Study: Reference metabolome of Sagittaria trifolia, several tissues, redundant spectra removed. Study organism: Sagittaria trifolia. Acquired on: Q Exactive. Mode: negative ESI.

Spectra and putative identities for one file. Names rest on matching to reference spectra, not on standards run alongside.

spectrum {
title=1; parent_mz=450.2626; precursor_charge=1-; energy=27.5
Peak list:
MZ 78.959 int 55 ann O3P-
MZ 214.048 int 27
MZ 253.217 int 999 ann C16H29O2-
MZ 254.221 int 50
MZ 450.262 int 92 ann precursor
}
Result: [M-H]- of LPE 16:1, C21H42NO7P (rule-based lipid annotation).

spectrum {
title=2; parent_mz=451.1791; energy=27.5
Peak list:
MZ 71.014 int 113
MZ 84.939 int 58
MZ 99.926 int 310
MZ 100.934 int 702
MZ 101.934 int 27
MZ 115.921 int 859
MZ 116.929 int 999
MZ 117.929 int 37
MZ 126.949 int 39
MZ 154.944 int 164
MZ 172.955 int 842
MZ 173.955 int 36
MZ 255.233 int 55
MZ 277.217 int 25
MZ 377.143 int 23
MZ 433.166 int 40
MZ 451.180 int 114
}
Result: No annotation.

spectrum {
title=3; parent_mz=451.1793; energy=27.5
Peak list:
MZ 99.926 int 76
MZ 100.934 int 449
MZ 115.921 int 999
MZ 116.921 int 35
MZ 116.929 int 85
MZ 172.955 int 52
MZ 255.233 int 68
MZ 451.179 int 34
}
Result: Unassigned.

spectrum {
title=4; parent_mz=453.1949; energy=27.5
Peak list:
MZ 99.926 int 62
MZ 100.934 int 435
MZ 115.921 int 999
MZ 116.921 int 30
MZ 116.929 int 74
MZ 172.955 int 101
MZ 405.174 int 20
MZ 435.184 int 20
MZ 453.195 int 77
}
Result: Unassigned.

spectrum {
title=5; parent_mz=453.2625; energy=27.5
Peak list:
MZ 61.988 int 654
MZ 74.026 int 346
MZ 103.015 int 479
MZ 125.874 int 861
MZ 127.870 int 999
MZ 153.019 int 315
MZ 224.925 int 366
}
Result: Not annotated.

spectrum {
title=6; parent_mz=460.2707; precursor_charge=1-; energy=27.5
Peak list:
MZ 61.988 int 21
MZ 121.030 int 51 ann C7H5O2-
MZ 122.037 int 194 ann C7H6O2-•
MZ 125.097 int 27
MZ 151.064 int 73
MZ 152.072 int 999 ann C8H10NO2-
MZ 153.075 int 27
MZ 171.103 int 22
MZ 199.098 int 43 ann C10H15O4-
MZ 200.105 int 23
MZ 289.181 int 22
MZ 291.197 int 46 ann C18H27O3-
MZ 307.192 int 124 ann C18H27O4-
MZ 309.207 int 581 ann C18H29O4-
MZ 310.210 int 35
MZ 460.271 int 272 ann precursor
}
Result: Likely formula C26H39NO6 ([M-H]-, ion C26H38NO6-).

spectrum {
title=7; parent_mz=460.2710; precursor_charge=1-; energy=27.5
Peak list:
MZ 59.014 int 151 ann C2H3O2-
MZ 61.988 int 38
MZ 71.014 int 16 ann C3H3O2-
MZ 135.046 int 22 ann C8H7O2-
MZ 136.053 int 12
MZ 146.038 int 20
MZ 147.045 int 44 ann C9H7O2-
MZ 148.053 int 15
MZ 152.072 int 23 ann C8H10NO2-
MZ 159.045 int 96 ann C10H7O2-
MZ 161.061 int 19 ann C10H9O2-
MZ 162.056 int 12
MZ 162.068 int 11
MZ 171.103 int 16 ann C9H15O3-
MZ 173.061 int 28 ann C11H9O2-
MZ 174.056 int 32 ann C10H8NO2-
MZ 174.069 int 39 ann C11H10O2-•
MZ 175.040 int 11
MZ 175.064 int 353 ann C10H9NO2-•
MZ 175.077 int 173 ann C11H11O2-
MZ 176.071 int 64 ann C10H10NO2-
MZ 190.088 int 13
MZ 191.095 int 86 ann C11H13NO2-•
MZ 213.113 int 21 ann C11H17O4-
MZ 215.129 int 125 ann C11H19O4-
MZ 243.139 int 24 ann C16H19O2-
MZ 244.135 int 27 ann C15H18NO2-
MZ 246.149 int 14
MZ 260.166 int 34 ann C16H22NO2-
MZ 309.207 int 30 ann C18H29O4-
MZ 374.172 int 30
MZ 375.180 int 13
MZ 391.200 int 101 ann C21H29NO6-•
MZ 424.247 int 13
MZ 442.259 int 38 ann C26H36NO5- (H2O lost)
MZ 460.271 int 999 ann precursor
}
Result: The ion is C26H38NO6-.

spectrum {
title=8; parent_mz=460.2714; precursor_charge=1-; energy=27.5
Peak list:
MZ 59.014 int 244 ann C2H3O2-
MZ 61.988 int 222
MZ 71.014 int 77 ann C3H3O2-
MZ 71.053 int 30
MZ 73.030 int 33 ann C3H5O2-
MZ 84.022 int 23
MZ 89.025 int 102 ann C3H5O3-
MZ 99.009 int 23 ann C4H3O3-
MZ 99.926 int 26
MZ 101.025 int 107 ann C4H5O3-
MZ 113.064 int 18
MZ 117.109 int 18
MZ 121.029 int 55 ann C7H5O2-
MZ 135.045 int 111 ann C8H7O2-
MZ 135.082 int 47 ann C9H11O-
MZ 151.064 int 67 ann C8H9NO2-•
MZ 152.072 int 59 ann C8H10NO2-
MZ 153.091 int 26
MZ 165.079 int 62 ann C9H11NO2-•
MZ 167.108 int 22 ann C10H15O2-
MZ 178.088 int 20 ann C10H12NO2-
MZ 201.036 int 24
MZ 288.160 int 76 ann C17H22NO3-
MZ 290.175 int 95
MZ 291.197 int 58 ann C18H27O3-
MZ 306.172 int 55 ann C17H24NO4-
MZ 312.066 int 20
MZ 424.252 int 27
MZ 442.261 int 124 ann C26H36NO5- (H2O lost)
MZ 443.267 int 19
MZ 444.200 int 20
MZ 460.270 int 999 ann precursor
}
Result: Ion formula probably C26H38NO6-.

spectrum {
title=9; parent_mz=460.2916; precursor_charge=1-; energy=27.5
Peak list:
MZ 59.014 int 203 ann C2H3O2-
MZ 61.988 int 162
MZ 71.014 int 24 ann C3H3O2-
MZ 73.029 int 26 ann C3H5O2-
MZ 84.046 int 62 ann C4H6NO-
MZ 95.079 int 21
MZ 102.056 int 371 ann C4H8NO2-
MZ 109.899 int 21
MZ 117.035 int 19
MZ 128.035 int 513 ann C5H6NO3-
MZ 135.054 int 20
MZ 146.046 int 78 ann C5H8NO4-
MZ 157.124 int 26 ann C9H17O2-
MZ 171.103 int 43 ann C9H15O3-
MZ 184.172 int 27 ann C11H22NO-
MZ 196.774 int 20
MZ 212.165 int 32 ann C12H22NO2-
MZ 215.128 int 20
MZ 313.240 int 44
MZ 329.233 int 29 ann C18H33O5-
MZ 331.249 int 462 ann C18H35O5-
MZ 332.251 int 47
MZ 416.304 int 96 ann C22H42NO6- (CO2 lost)
MZ 442.283 int 68
MZ 460.292 int 999 ann precursor
}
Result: The ion is C23H42NO8-. Class: Carboxylic acids and derivatives.

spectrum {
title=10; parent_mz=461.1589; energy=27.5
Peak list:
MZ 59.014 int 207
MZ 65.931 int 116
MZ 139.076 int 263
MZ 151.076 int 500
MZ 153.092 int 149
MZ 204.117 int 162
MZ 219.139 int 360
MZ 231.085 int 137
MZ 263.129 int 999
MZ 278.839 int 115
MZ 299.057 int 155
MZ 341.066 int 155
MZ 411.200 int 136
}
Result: No annotation.

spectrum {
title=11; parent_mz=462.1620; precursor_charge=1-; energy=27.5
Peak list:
MZ 59.014 int 227 ann C2H3O2-
MZ 61.988 int 999
MZ 71.014 int 22
MZ 74.025 int 24
MZ 99.926 int 23
MZ 101.024 int 28
MZ 160.841 int 21
MZ 369.201 int 20
}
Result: Precursor ion composition C19H28NO12-; no structure assigned.

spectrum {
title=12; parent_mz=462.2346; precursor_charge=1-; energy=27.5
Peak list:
MZ 59.014 int 63 ann C2H3O2-
MZ 61.988 int 999
MZ 329.233 int 79 ann C18H33O5-
}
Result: The ion is best explained as C21H36NO10-.

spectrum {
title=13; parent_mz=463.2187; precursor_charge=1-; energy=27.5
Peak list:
MZ 59.014 int 999 ann C2H3O2-
MZ 61.988 int 359
MZ 71.014 int 328 ann C3H3O2-
MZ 85.030 int 48 ann C4H5O2-
MZ 89.024 int 490 ann C3H5O3-
MZ 96.960 int 41
MZ 101.024 int 161 ann C4H5O3-
MZ 113.024 int 162 ann C5H5O3-
MZ 119.035 int 208 ann C4H7O4-
MZ 131.035 int 27
MZ 143.035 int 45 ann C6H7O4-
MZ 161.046 int 58 ann C6H9O5-
MZ 165.092 int 74 ann C10H13O2-
MZ 179.056 int 206 ann C6H11O6-
}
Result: The ion is C21H35O11-.

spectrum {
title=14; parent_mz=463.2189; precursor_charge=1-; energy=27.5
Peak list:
MZ 59.014 int 999 ann C2H3O2-
MZ 61.988 int 203
MZ 64.021 int 38
MZ 71.014 int 164 ann C3H3O2-
MZ 85.030 int 46 ann C4H5O2-
MZ 89.025 int 319 ann C3H5O3-
MZ 96.969 int 45
MZ 101.024 int 99 ann C4H5O3-
MZ 113.024 int 80 ann C5H5O3-
MZ 119.035 int 126 ann C4H7O4-
MZ 123.965 int 36
MZ 179.055 int 58
MZ 356.093 int 37
MZ 401.060 int 44
MZ 403.197 int 96 ann C19H31O9- (C2H4O2 lost)
MZ 428.518 int 41
}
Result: The ion is C21H35O11-.

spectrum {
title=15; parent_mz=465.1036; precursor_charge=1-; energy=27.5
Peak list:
MZ 57.034 int 66 ann C3H5O-
MZ 65.003 int 39 ann C4HO-
MZ 83.014 int 50 ann C4H3O2-
MZ 107.014 int 69
MZ 109.030 int 46 ann C6H5O2-
MZ 123.045 int 48 ann C7H7O2-
MZ 125.024 int 999 ann C6H5O3-
MZ 135.045 int 47
MZ 137.025 int 46 ann C7H5O3-
MZ 139.040 int 35 ann C7H7O3-
MZ 149.024 int 125 ann C8H5O3-
MZ 151.004 int 322
MZ 151.040 int 37 ann C8H7O3-
MZ 153.019 int 264 ann C7H5O4-
MZ 175.003 int 50
MZ 175.040 int 122 ann C10H7O3-
MZ 177.019 int 191 ann C9H5O4-
MZ 178.998 int 174
MZ 179.034 int 52
MZ 181.014 int 111 ann C8H5O5-
MZ 189.055 int 45 ann C11H9O3-
MZ 195.029 int 31 ann C9H7O5-
MZ 199.041 int 50 ann C12H7O3-
MZ 217.050 int 49 ann C12H9O4-
MZ 239.071 int 35
MZ 241.051 int 65 ann C14H9O4-
MZ 259.061 int 36 ann C14H11O5-
MZ 275.056 int 210 ann C14H11O6-
MZ 285.040 int 569 ann C15H9O6-
MZ 299.055 int 65
MZ 303.051 int 916 ann C15H11O7-
MZ 304.056 int 45
MZ 341.050 int 64
MZ 343.068 int 63 ann C14H15O10-
MZ 447.093 int 35 ann C21H19O11- (H2O lost)
MZ 465.104 int 40 ann precursor
}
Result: Neutral formula C21H22O12 ([M-H]-); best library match Taxifolin 7-glucoside, SMILES O=C1c2c(O)cc(OC3OC(CO)C(O)C(O)C3O)cc2OC(c2ccc(O)c(O)c2)C1O. No standard was run, so an isomer is possible.

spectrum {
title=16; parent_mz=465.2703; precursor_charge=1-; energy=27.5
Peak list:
MZ 55.019 int 7
MZ 57.034 int 11
MZ 59.014 int 145 ann C2H3O2-
MZ 61.988 int 9
MZ 71.014 int 77 ann C3H3O2-
MZ 73.029 int 22 ann C3H5O2-
MZ 83.014 int 14 ann C4H3O2-
MZ 85.029 int 39 ann C4H5O2-
MZ 87.009 int 16 ann C3H3O3-
MZ 89.024 int 27 ann C3H5O3-
MZ 95.014 int 12
MZ 99.009 int 9
MZ 101.024 int 59 ann C4H5O3-
MZ 111.008 int 9
MZ 112.988 int 23 ann C4HO4-
MZ 113.025 int 26 ann C5H5O3-
MZ 119.035 int 11
MZ 135.045 int 7
MZ 179.035 int 7
MZ 185.965 int 7
MZ 257.176 int 19 ann C14H25O4-
MZ 283.193 int 10
MZ 285.206 int 40
MZ 303.218 int 312 ann C16H31O5-
MZ 304.221 int 19
MZ 325.812 int 7
MZ 345.229 int 9
MZ 405.250 int 16 ann C20H37O8- (C2H4O2 lost)
MZ 447.259 int 16 ann C22H39O9- (H2O lost)
MZ 465.271 int 999 ann precursor
}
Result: Likely formula C22H42O10 ([M-H]-, ion C22H41O10-).

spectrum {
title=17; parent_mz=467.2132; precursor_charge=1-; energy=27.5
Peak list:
MZ 57.034 int 350 ann C3H5O-
MZ 59.014 int 999 ann C2H3O2-
MZ 71.014 int 244 ann C3H3O2-
MZ 73.029 int 206 ann C3H5O2-
MZ 85.030 int 83 ann C4H5O2-
MZ 89.024 int 217 ann C3H5O3-
MZ 99.045 int 183 ann C5H7O2-
MZ 101.024 int 410 ann C4H5O3-
MZ 103.040 int 97 ann C4H7O3-
MZ 113.025 int 46 ann C5H5O3-
MZ 115.040 int 45 ann C5H7O3-
MZ 119.035 int 83 ann C4H7O4-
MZ 125.025 int 98 ann C6H5O3-
MZ 131.035 int 59 ann C5H7O4-
MZ 143.035 int 80 ann C6H7O4-
MZ 145.050 int 54 ann C6H9O4-
MZ 160.064 int 111
MZ 161.046 int 121 ann C6H9O5-
MZ 161.072 int 347
MZ 163.061 int 445 ann C6H11O5-
MZ 171.103 int 84 ann C9H15O3-
MZ 175.087 int 225
MZ 187.087 int 56
MZ 189.067 int 673
MZ 201.103 int 65
MZ 203.083 int 289
MZ 203.119 int 66
MZ 205.072 int 138 ann C8H13O6-
MZ 229.098 int 171
MZ 265.092 int 53 ann C10H17O8-
MZ 277.118 int 44
MZ 305.114 int 542
MZ 323.125 int 977
MZ 324.127 int 50
MZ 365.135 int 118
MZ 407.192 int 399 ann C18H31O10- (C2H4O2 lost)
}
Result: The ion is C20H35O12-.

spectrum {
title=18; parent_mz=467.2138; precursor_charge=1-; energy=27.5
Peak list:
MZ 59.014 int 999 ann C2H3O2-
MZ 61.988 int 145
MZ 71.014 int 539 ann C3H3O2-
MZ 73.030 int 109 ann C3H5O2-
MZ 85.030 int 78 ann C4H5O2-
MZ 87.009 int 49 ann C3H3O3-
MZ 89.024 int 787 ann C3H5O3-
MZ 101.024 int 390 ann C4H5O3-
MZ 113.024 int 113 ann C5H5O3-
MZ 119.035 int 56 ann C4H7O4-
MZ 125.024 int 22
MZ 131.035 int 275 ann C5H7O4-
MZ 149.046 int 673 ann C5H9O5-
MZ 161.046 int 25
MZ 171.103 int 179 ann C9H15O3-
MZ 191.056 int 161 ann C7H11O6-
MZ 391.400 int 24
MZ 407.193 int 547 ann C18H31O10- (C2H4O2 lost)
MZ 408.196 int 53
MZ 446.007 int 20
}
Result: The ion is C20H35O12-.
